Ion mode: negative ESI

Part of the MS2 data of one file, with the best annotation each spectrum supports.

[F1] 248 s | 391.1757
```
[345.171,95] "C20H25O5- (loss of CH2O2)"
[341.086,5]
[330.147,100] "C19H22O5-•"
[304.290,5]
[258.089,70] "C15H14O4-•"
[257.080,7]
[243.065,81]
[216.255,14]
[216.230,10]
[140.819,5]
[58.082,5]
```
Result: The ion is C21H27O7-. Estimated probability 1.00.

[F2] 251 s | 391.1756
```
[330.148,11] "C19H22O5-•"
[258.090,16] "C15H14O4-•"
[243.093,4]
[243.066,100] "C14H11O4- (loss of C7H16O3)"
[228.041,8]
```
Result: The ion is C21H27O7-. Class: Benzene and substituted derivatives. Estimated probability 1.00.

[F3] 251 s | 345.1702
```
[243.066,100] "C14H11O4- (loss of C6H14O)"
[228.042,25] "C13H8O4-•"
```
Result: Ion C20H25O5-, likely [M-H]- of C20H26O5; structure open. Class: Benzene and substituted derivatives. Estimated probability 0.99.
Structure candidates for C20H26O5 [M-H]-, most likely first: COc1cc(C(c2ccc(O)c(OC)c2)C(C)C(C)CO)ccc1O (0.49); COc1cc(C(c2ccc(O)c(OC)c2)C(CO)C(C)C)ccc1O (0.03); something else (0.48)

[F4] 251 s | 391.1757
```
[259.124,6]
[243.066,68] "C14H11O4- (loss of C7H16O3)"
[228.042,100] "C13H8O4-•"
[227.034,7]
[218.015,7]
[217.995,14]
[211.039,11]
[210.031,6]
[200.048,19] "C12H8O3-•"
[129.839,7]
[69.994,5]
[68.910,5]
```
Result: The ion is C21H27O7-. Estimated probability 0.98.

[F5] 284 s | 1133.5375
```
[925.478,18] "C47H73O18-"
[763.428,39] "C41H63O13-"
[745.416,38] "C41H61O12-"
[701.427,100] "C40H61O10-"
[617.368,9]
[599.361,12]
[555.367,27]
[397.276,11] "C26H37O3-"
[304.296,9]
[221.066,13] "C8H13O7-"
[161.045,20] "C6H9O5-"
[143.034,12]
[131.034,39]
[119.034,16]
[113.023,36]
[101.023,47]
[89.023,33]
[85.028,14]
```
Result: Ion C54H85O25-, likely [M+HCOO]- of C53H84O23; structure open. Estimated probability 0.98.

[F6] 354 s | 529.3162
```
[483.312,100] "C30H43O5- (loss of CH2O2)"
[423.292,16]
[271.835,9]
[221.265,11]
[93.033,21]
[87.007,14]
[72.936,9]
[65.981,10]
[59.013,23]
```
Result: The ion is C31H45O7-. Estimated probability 0.99.

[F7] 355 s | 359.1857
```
[245.081,43] "C14H13O4- (loss of C7H14O)"
[201.091,100] "C13H13O2- (loss of C8H14O3)"
[191.033,30]
[60.038,25]
[51.011,20]
[50.991,22]
```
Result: Ion C21H27O5-, likely [M-H]- of C21H28O5; structure open. Estimated probability 0.93.
Structure candidates for C21H28O5 [M-H]-, most likely first: COc1c(C)c2c(c(O)c1CC=C(C)CCCC(C)C(C)=O)C(=O)OC2 (0.43); COc1c(C)c2c(c(O)c1CC=C(C)CCC=C(C)CCO)C(=O)OC2 (0.26); something else (0.31)

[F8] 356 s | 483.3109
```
[483.311,100] "C30H43O5- precursor"
[441.300,7] "C28H41O4- (loss of C2H2O)"
[439.323,1] "C29H43O3- (loss of CO2)"
[423.290,7] "C28H39O3- (loss of C2H4O2)"
[413.307,5] "C27H41O3- (loss of C3H2O2)"
[395.294,4]
[304.288,1]
[215.264,4]
[215.245,1]
[120.834,1]
[87.007,6]
[59.013,4]
```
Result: The ion is C30H43O5-. Estimated probability 0.99.

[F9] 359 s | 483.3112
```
[483.311,100] "C30H43O5- precursor"
[441.302,11] "C28H41O4- (loss of C2H2O)"
[423.290,12] "C28H39O3- (loss of C2H4O2)"
[413.307,5] "C27H41O3- (loss of C3H2O2)"
[134.959,2]
[87.008,9]
[59.013,5]
```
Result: The ion is C30H43O5-. Estimated probability 0.99.

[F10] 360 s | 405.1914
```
[295.923,6]
[247.097,11] "C14H15O4- (loss of C8H14O3)"
[221.278,7]
[205.050,52] "C11H9O4-"
[193.050,100] "C10H9O4-"
[118.940,6]
[83.089,6]
[78.958,7]
```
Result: The ion is C22H29O7-. Estimated probability 0.97.

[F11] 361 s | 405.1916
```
[402.756,10]
[361.201,100] "C21H29O5- (loss of CO2)"
[304.295,14]
[215.266,64]
[208.074,13] "C11H12O4-•"
[205.049,12]
[193.050,45] "C10H9O4-"
[187.860,11]
[53.907,10]
```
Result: The ion is C22H29O7-. Estimated probability 0.99.
